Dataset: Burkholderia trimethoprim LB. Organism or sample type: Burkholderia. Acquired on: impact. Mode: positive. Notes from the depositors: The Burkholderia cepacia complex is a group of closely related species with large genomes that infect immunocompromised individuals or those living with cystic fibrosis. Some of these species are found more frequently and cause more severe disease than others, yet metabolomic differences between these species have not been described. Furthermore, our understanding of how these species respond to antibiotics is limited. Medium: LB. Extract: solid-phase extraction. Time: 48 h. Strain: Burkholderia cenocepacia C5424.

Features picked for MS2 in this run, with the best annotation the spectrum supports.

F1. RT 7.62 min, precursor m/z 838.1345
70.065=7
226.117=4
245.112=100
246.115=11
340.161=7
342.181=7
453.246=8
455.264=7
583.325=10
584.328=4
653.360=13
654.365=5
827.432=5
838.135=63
No confident match or formula.

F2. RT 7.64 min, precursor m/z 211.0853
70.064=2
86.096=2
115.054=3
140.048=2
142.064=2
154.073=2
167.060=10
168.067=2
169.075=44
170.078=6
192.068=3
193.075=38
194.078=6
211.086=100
1-acetyl beta carboline, C13H10N2O, [M+H]+, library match (level 2). SMILES CC(=O)c1nccc2c1[nH]c1ccccc12. (Harmala alkaloids)

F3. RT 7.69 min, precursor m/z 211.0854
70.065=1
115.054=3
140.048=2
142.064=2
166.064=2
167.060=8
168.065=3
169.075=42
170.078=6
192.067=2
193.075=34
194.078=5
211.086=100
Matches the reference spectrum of 1-acetyl beta carboline. Formula C13H10N2O, ion [M+H]+, structure CC(=O)c1nccc2c1[nH]c1ccccc12. Class: Alkaloids and derivatives / Harmala alkaloids.

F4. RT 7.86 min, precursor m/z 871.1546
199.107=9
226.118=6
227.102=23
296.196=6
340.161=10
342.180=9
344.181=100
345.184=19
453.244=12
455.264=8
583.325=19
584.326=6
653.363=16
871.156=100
Not annotated.

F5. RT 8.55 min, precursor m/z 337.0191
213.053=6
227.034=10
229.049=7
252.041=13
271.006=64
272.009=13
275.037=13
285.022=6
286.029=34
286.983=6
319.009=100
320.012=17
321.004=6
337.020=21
C15H13O5S2+; most likely C15H12O5S2 as [M+H]+. No structure assigned. Confidence 0.93.

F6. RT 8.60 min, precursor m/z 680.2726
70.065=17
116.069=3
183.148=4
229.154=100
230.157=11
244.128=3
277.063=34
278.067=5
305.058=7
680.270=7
Unknown.

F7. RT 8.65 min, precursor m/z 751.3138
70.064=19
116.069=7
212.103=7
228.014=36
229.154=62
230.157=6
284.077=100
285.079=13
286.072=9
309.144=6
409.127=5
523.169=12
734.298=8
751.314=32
No annotation.

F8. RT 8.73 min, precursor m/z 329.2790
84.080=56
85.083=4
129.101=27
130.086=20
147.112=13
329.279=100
Main product ions: 129.101 C6H13N2O+, 84.080 C5H10N+. Lys-C12:0, C18H36N2O3, [M+H]+, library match (level 2). SMILES CCCCCCCCCCCC(=O)NC(CCCCN)C(=O)O The spectrum does not place double bonds or branches. Class: Organic acids and derivatives > Carboxylic acids and derivatives.

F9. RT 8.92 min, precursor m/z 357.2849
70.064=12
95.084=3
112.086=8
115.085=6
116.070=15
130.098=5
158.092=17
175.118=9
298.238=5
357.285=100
Peaks explained: 298.238 C17H32NO3+, 175.118 C6H15N4O2+, 158.092 C6H12N3O2+, 116.070 C5H10NO2+, 112.086 C5H10N3+, 70.064 C4H8N+. C18H36N4O3, [M+H]+: Arg-C12:0 or an isomer (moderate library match). CCCCCCCCCCCC(=O)NC(CCCN=C(N)N)C(=O)O Chain isomers are possible. Compound class: Organic acids and derivatives / Carboxylic acids and derivatives.

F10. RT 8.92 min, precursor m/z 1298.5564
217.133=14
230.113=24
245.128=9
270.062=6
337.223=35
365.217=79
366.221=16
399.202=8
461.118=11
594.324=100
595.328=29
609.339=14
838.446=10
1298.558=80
No confident match or formula.

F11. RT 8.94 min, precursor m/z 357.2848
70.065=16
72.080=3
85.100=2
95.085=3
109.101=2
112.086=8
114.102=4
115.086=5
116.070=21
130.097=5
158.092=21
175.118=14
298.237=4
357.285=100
Putatively Arg-C12:0 (C18H36N4O3, [M+H]+): C(CCCN=C(N)N)(NC(=O)CCCCCCCCCCC)C(=O)O Chain, branch and double-bond positions are not determined. Class: Organic acids and derivatives / Carboxylic acids and derivatives.

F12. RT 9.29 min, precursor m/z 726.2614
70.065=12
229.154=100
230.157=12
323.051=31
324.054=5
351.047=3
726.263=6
No annotation.

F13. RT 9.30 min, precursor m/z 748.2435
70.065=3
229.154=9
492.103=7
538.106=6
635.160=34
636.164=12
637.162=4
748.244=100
No annotation.

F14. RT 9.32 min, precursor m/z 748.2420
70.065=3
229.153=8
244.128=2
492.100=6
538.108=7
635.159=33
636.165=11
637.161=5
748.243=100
Unassigned.

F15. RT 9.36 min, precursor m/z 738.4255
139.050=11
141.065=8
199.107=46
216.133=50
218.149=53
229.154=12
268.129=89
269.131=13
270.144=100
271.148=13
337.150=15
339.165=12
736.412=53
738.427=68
Unknown.

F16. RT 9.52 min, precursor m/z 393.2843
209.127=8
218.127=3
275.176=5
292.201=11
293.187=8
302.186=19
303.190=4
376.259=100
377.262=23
Fragment formulas: 376.259 C21H34N3O3+, 292.201 C16H26N3O2+. The ion is C21H37N4O3+. Likely class: Benzene and substituted derivatives. Confidence 0.97.

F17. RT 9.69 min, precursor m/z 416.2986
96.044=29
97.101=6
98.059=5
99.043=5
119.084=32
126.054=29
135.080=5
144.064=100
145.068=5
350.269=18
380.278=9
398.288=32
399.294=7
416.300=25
Ion formula probably C22H42NO6+. Confidence 0.70.

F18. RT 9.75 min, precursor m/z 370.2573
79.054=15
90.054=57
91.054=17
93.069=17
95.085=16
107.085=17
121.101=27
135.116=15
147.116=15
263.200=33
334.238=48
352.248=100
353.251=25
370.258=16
The ion is C20H36NO5+. Confidence 0.99.

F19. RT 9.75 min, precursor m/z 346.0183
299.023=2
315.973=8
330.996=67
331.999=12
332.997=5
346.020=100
Not annotated.

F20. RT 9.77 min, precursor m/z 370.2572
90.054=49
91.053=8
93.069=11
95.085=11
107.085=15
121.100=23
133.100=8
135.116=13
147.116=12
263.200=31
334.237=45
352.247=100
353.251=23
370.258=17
Peaks explained: 352.247 C20H34NO4+, 90.054 C3H8NO2+. The ion is C20H36NO5+. Confidence 0.99.

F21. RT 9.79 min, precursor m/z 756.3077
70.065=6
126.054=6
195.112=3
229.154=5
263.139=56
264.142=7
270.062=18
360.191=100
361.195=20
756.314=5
Not annotated.

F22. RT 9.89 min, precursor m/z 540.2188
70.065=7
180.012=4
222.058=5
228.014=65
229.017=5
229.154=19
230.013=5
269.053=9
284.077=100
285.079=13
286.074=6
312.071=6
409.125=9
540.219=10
Unassigned.

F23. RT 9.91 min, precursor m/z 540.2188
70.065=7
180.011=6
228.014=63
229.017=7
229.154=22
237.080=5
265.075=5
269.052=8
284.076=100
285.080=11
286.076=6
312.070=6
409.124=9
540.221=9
Unassigned.

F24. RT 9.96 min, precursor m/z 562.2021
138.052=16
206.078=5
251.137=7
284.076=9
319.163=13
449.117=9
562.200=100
No annotation.

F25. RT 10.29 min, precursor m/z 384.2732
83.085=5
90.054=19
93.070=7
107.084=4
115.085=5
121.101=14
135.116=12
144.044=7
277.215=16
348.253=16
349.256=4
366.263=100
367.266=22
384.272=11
C21H38NO5+; most likely C21H37NO5 as [M+H]+. No structure assigned. Confidence 0.88.

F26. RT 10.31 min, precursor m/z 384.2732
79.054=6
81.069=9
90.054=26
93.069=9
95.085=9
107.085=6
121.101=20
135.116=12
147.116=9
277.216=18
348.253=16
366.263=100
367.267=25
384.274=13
C21H38NO5+; most likely C21H37NO5 as [M+H]+. No structure assigned. Confidence 0.91.

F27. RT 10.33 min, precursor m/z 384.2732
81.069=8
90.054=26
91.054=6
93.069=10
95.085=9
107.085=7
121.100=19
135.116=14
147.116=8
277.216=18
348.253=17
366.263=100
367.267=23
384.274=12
C21H38NO5+; most likely C21H37NO5 as [M+H]+. No structure assigned. Confidence 0.91.

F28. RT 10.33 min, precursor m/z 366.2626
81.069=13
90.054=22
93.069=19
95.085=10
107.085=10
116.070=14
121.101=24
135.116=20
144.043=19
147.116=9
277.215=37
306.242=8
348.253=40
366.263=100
The ion is C21H36NO4+. Confidence 0.99.

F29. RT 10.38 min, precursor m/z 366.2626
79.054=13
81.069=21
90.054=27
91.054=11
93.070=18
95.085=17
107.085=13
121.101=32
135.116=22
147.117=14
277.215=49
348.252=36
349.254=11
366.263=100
The ion is C21H36NO4+. Confidence 0.99.

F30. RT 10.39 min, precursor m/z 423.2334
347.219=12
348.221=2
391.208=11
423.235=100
C21H36NaO7+; most likely C21H36O7 as [M+Na]+. No structure assigned. Confidence 0.91.

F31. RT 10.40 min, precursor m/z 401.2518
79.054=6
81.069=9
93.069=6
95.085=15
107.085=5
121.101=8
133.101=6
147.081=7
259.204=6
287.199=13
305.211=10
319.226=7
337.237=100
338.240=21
C21H37O7+; most likely C21H36O7 as [M+H]+. No structure assigned. Confidence 0.78.

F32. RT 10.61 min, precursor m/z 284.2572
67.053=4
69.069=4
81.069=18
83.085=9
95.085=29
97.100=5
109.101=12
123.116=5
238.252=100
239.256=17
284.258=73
C17H34NO2+; most likely C17H33NO2 as [M+H]+. No structure assigned. Confidence 0.96.
Chance of each structure for C17H33NO2 [M+H]+: CCCCCCCCCCCC1CCCC(C(=O)O)N1 (in silico) 0.09; CCCCCCC=CCCCCCCCC(N)C(=O)O (in silico) 0.08; 5-dodecylpyrrolidine-2-carboxylic acid, CCCCCCCCCCCCC1CCC(C(=O)O)N1 0.08; other 0.75

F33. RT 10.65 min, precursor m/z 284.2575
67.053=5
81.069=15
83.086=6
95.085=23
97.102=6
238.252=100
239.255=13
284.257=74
C17H34NO2+; most likely C17H33NO2 as [M+H]+. No structure assigned. Confidence 0.96.
Chance of each structure for C17H33NO2 [M+H]+: CCCCCCCCCCCC1CCCC(C(=O)O)N1 (in silico) 0.09; CCCCCCC=CCCCCCCCC(N)C(=O)O (in silico) 0.08; 5-dodecylpyrrolidine-2-carboxylic acid, CCCCCCCCCCCCC1CCC(C(=O)O)N1 0.08; other 0.75
